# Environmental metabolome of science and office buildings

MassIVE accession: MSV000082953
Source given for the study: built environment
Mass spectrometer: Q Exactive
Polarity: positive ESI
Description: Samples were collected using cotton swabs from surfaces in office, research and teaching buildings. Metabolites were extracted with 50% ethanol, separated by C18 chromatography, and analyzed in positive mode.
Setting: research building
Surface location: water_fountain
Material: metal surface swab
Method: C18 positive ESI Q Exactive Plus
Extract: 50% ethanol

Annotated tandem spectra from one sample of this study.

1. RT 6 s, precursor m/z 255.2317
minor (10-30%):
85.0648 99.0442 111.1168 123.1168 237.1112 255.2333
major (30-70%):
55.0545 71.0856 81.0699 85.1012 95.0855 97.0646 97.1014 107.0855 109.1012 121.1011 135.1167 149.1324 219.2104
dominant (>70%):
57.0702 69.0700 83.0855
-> Ion formula C16H31O2+; adduct and structure open. Estimated probability 1.00.
Annotated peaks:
255.2333 C16H31O2+ (precursor)
219.2104 C16H27+ (2 H2O lost)
135.1167 C10H15+
123.1168 C9H15+
111.1168 C8H15+
109.1012 C8H13+
107.0855 C8H11+
99.0442 C5H7O2+
97.1014 C7H13+
97.0646 C6H9O+
95.0855 C7H11+
85.1012 C6H13+
85.0648 C5H9O+
83.0855 C6H11+
81.0699 C6H9+
71.0856 C5H11+
69.0700 C5H9+
57.0702 C4H9+
55.0545 C4H7+

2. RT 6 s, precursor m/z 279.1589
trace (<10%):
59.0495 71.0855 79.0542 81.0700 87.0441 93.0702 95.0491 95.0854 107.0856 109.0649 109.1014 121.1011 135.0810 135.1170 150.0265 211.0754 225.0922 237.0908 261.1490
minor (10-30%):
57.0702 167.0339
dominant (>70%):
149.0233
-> Ion formula C16H23O4+; adduct and structure open. Estimated probability 1.00.
Annotated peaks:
167.0339 C8H7O4+
149.0233 C8H5O3+
95.0854 C7H11+
87.0441 C4H7O2+
81.0700 C6H9+
79.0542 C6H7+
71.0855 C5H11+
59.0495 C3H7O+
57.0702 C4H9+

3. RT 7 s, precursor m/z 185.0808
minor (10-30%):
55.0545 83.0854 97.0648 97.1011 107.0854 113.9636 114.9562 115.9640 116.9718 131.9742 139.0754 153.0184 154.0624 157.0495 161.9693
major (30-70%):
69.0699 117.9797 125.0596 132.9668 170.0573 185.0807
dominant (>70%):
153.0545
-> Ion formula C9H13O4+; adduct and structure open. Estimated probability 0.99.
Annotated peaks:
185.0807 C9H13O4+ (precursor)
170.0573 C8H10O4+•
157.0495 C7H9O4+ (C2H4 lost)
154.0624 C8H10O3+•
153.0545 C8H9O3+ (CH4O lost)
139.0754 C8H11O2+ (CH2O2 lost)
125.0596 C7H9O2+ (C2H4O2 lost)
107.0854 C8H11+ (CH2O4 lost)
97.1011 C7H13+ (C2O4 lost)
97.0648 C6H9O+ (C3H4O3 lost)
83.0854 C6H11+
69.0699 C5H9+
55.0545 C4H7+

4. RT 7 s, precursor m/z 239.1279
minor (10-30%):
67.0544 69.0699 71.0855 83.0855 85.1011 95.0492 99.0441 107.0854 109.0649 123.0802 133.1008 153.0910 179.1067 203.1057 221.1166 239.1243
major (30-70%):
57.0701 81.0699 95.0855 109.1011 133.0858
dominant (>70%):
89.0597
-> C13H19O4+; most likely C13H18O4 as [M+H]+. No structure assigned. Estimated probability 0.93.
Annotated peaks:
221.1166 C13H17O3+ (H2O lost)
203.1057 C13H15O2+ (2 H2O lost)
179.1067 C11H15O2+ (C2H4O2 lost)
153.0910 C9H13O2+ (C4H6O2 lost)
133.1008 C10H13+
133.0858 C6H13O3+
123.0802 C8H11O+
109.1011 C8H13+
109.0649 C7H9O+
107.0854 C8H11+
99.0441 C5H7O2+
95.0855 C7H11+
95.0492 C6H7O+
89.0597 C4H9O2+
85.1011 C6H13+
83.0855 C6H11+
81.0699 C6H9+
71.0855 C5H11+
69.0699 C5H9+
67.0544 C5H7+
57.0701 C4H9+

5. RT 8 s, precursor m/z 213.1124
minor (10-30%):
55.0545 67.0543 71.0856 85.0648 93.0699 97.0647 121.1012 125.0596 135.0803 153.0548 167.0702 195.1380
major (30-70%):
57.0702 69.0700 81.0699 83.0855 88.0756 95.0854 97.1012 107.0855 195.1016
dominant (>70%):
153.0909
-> C11H17O4+; most likely C11H16O4 as [M+H]+. No structure assigned. Estimated probability 0.93.
Annotated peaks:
195.1016 C11H15O3+ (H2O lost)
167.0702 C9H11O3+ (C2H6O lost)
153.0909 C9H13O2+ (C2H4O2 lost)
153.0548 C8H9O3+ (C3H8O lost)
135.0803 C9H11O+ (C2H6O3 lost)
125.0596 C7H9O2+ (C4H8O2 lost)
107.0855 C8H11+
97.1012 C7H13+
97.0647 C6H9O+
95.0854 C7H11+
93.0699 C7H9+
85.0648 C5H9O+
83.0855 C6H11+
81.0699 C6H9+
71.0856 C5H11+
69.0700 C5H9+
67.0543 C5H7+
57.0702 C4H9+
55.0545 C4H7+

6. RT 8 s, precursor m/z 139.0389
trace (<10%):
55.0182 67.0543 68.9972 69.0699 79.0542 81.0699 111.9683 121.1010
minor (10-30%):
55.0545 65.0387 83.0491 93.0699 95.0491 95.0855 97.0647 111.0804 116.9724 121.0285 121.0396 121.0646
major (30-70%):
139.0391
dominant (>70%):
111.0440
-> C7H7O3+; most likely C7H6O3 as [M+H]+. No structure assigned. Estimated probability 0.94.
Structure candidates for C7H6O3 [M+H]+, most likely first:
COC1=CC(=O)C=CC1=O, p=13%
4-methoxycyclohexa-3,5-diene-1,2-dione, COC1=CC(=O)C(=O)C=C1, p=9%
3-methoxy-[1,2]benzoquinone, COC1=CC=CC(=O)C1=O, p=7%
2-hydroxy-5-methylcyclohexa-2,5-diene-1,4-dione, CC1=CC(=O)C(O)=CC1=O, p=5%
4-(hydroxymethyl)cyclohexa-3,5-diene-1,2-dione, O=C1C=CC(CO)=CC1=O, p=4%
not listed, p=62%
Annotated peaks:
139.0391 C7H7O3+ (precursor)
121.0285 C7H5O2+ (H2O lost)
111.0440 C6H7O2+ (CO lost)
95.0491 C6H7O+ (CO2 lost)
83.0491 C5H7O+ (C2O2 lost)
68.9972 C3HO2+ (C4H6O lost)
67.0543 C5H7+ (C2O3 lost)
65.0387 C5H5+ (C2H2O3 lost)
55.0545 C4H7+ (C3O3 lost)
55.0182 C3H3O+ (C4H4O2 lost)

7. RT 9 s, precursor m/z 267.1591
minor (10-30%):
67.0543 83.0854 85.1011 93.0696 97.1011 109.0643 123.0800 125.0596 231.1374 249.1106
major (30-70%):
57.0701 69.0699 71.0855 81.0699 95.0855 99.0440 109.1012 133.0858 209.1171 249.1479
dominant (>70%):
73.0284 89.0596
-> Ion formula C15H23O4+; adduct and structure open. Estimated probability 0.99.
Annotated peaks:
249.1479 C15H21O3+ (H2O lost)
231.1374 C15H19O2+ (2 H2O lost)
209.1171 C12H17O3+ (C3H6O lost)
125.0596 C7H9O2+
123.0800 C8H11O+
109.1012 C8H13+
109.0643 C7H9O+
99.0440 C5H7O2+
97.1011 C7H13+
95.0855 C7H11+
93.0696 C7H9+
85.1011 C6H13+
83.0854 C6H11+
81.0699 C6H9+
73.0284 C3H5O2+
71.0855 C5H11+
69.0699 C5H9+
67.0543 C5H7+
57.0701 C4H9+

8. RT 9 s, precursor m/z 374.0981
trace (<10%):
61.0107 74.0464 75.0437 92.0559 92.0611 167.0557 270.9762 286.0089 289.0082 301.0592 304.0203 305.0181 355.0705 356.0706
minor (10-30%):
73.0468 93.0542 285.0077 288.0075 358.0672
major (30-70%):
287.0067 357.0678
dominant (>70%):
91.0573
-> Unknown.

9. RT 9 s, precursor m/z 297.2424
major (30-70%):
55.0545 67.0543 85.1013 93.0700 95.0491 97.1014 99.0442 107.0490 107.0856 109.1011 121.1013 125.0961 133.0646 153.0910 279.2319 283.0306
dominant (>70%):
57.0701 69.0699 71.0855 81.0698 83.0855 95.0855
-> Ion formula C18H33O3+; adduct and structure open. Estimated probability 1.00.
Annotated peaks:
279.2319 C18H31O2+ (H2O lost)
153.0910 C9H13O2+
133.0646 C9H9O+
109.1011 C8H13+
107.0856 C8H11+
107.0490 C7H7O+
99.0442 C5H7O2+
97.1014 C7H13+
95.0855 C7H11+
95.0491 C6H7O+
93.0700 C7H9+
85.1013 C6H13+
83.0855 C6H11+
81.0698 C6H9+
71.0855 C5H11+
69.0699 C5H9+
67.0543 C5H7+
57.0701 C4H9+
55.0545 C4H7+

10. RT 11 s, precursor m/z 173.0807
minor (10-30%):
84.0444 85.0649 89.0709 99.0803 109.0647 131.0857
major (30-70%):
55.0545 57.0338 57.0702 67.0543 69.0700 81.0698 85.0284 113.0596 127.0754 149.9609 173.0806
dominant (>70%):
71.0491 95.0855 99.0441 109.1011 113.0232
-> Ion formula C8H13O4+; adduct and structure open. Estimated probability 0.99.
Annotated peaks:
173.0806 C8H13O4+ (precursor)
127.0754 C7H11O2+ (CH2O2 lost)
113.0596 C6H9O2+ (C2H4O2 lost)
113.0232 C5H5O3+ (C3H8O lost)
109.0647 C7H9O+ (CH2O2 + H2O lost)
99.0803 C6H11O+ (C2H2O3 lost)
99.0441 C5H7O2+ (C3H6O2 lost)
95.0855 C7H11+ (CH2O4 lost)
85.0649 C5H9O+ (C3H4O3 lost)
85.0284 C4H5O2+ (C4H8O2 lost)
81.0698 C6H9+ (C2H4O4 lost)
71.0491 C4H7O+
69.0700 C5H9+
67.0543 C5H7+
57.0702 C4H9+
57.0338 C3H5O+
55.0545 C4H7+

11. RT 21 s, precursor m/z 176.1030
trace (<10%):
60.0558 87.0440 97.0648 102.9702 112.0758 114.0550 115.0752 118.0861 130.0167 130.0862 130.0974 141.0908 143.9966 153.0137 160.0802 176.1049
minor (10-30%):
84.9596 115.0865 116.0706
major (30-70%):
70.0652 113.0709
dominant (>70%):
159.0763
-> C6H14N3O3+; most likely C6H13N3O3 as [M+H]+. No structure assigned. Estimated probability 0.95.
Structure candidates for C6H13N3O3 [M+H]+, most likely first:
Citrulline, NC(=O)NCCCC(N)C(=O)O, p=48%
not listed, p=52%
Annotated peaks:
176.1049 C6H14N3O3+ (precursor)
159.0763 C6H11N2O3+ (NH3 lost)
130.0974 C5H12N3O+ (CH2O2 lost)
118.0861 C5H12NO2+ (CH2N2O lost)
116.0706 C5H10NO2+ (CH4N2O lost)
115.0865 C5H11N2O+ (CH3NO2 lost)
114.0550 C5H8NO2+ (CH6N2O lost)
113.0709 C5H9N2O+ (CH5NO2 lost)
87.0440 C4H7O2+ (C2H7N3O lost)
70.0652 C4H8N+

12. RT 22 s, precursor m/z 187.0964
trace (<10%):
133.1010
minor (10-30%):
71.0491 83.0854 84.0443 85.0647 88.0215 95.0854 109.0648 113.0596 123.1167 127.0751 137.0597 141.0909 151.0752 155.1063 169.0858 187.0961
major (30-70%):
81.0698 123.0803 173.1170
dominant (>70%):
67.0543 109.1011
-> Ion formula C9H15O4+; adduct and structure open. Estimated probability 1.00.
Annotated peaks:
187.0961 C9H15O4+ (precursor)
169.0858 C9H13O3+ (H2O lost)
151.0752 C9H11O2+ (2 H2O lost)
141.0909 C8H13O2+ (CH2O2 lost)
137.0597 C8H9O2+ (CH6O2 lost)
127.0751 C7H11O2+ (C2H4O2 lost)
123.0803 C8H11O+ (CH2O2 + H2O lost)
113.0596 C6H9O2+ (C3H6O2 lost)
109.1011 C8H13+ (CH2O4 lost)
109.0648 C7H9O+ (C2H6O3 lost)
95.0854 C7H11+ (C2H4O4 lost)
85.0647 C5H9O+
83.0854 C6H11+
81.0698 C6H9+
71.0491 C4H7O+
67.0543 C5H7+
